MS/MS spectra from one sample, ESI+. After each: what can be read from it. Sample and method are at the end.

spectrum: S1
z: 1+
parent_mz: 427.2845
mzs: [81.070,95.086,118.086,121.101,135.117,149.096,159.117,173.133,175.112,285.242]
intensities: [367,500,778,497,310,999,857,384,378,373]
ann: ["C6H9+","C7H11+",null,"C9H13+","C10H15+","C10H13O+","C12H15+","C13H17+","C12H15O+","C17H33O3+"]
Interpretation: Ion formula C27H39O4+; adduct and structure open. (p = 0.96). RT 331 s.

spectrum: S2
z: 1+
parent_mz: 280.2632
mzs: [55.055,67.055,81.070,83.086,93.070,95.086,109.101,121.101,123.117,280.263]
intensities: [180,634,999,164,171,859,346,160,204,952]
ann: ["C4H7+","C5H7+","C6H9+","C6H11+","C7H9+","C7H11+","C8H13+","C9H13+","C9H15+","C18H34NO+ precursor"]
Interpretation: Ion formula C18H34NO+; adduct and structure open. (p = 0.99). RT 331 s.

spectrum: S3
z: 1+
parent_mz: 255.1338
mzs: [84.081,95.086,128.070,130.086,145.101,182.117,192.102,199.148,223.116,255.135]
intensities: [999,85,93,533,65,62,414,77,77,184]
ann: ["C5H10N+","C7H11+","C6H10NO2+","C6H12NO2+","C11H13+","C10H16NO2+ (loss of C2H3NO2)","C11H14NO2+ (loss of CH5NO2)",null,null,"C12H19N2O4+ precursor"]
Interpretation: Ion formula C12H19N2O4+; adduct and structure open. (p = 1.00). RT 333 s.
Structure candidates for C12H18N2O4 [M+H]+, most likely first: 0.34 Furosine, NC(CCCCNCC(=O)c1ccco1)C(=O)O; 0.13 Pyridosine, Cc1cc(=O)c(O)cn1CCCCC(N)C(=O)O; 0.53 other

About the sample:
Organism or sample type: Mus musculus
Mass spectrometer: Q Exactive
Extract: methanol-water (1:1)
Latitude and longitude as deposited: 42.06 N, 87.67 W
Material: stool
Time: surgery
Strain: C57BL/6N
Sleep: ad libitum
Method: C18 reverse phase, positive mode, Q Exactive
Treatment: BBS (control)
Data set: ONR Primary - Stool
Repository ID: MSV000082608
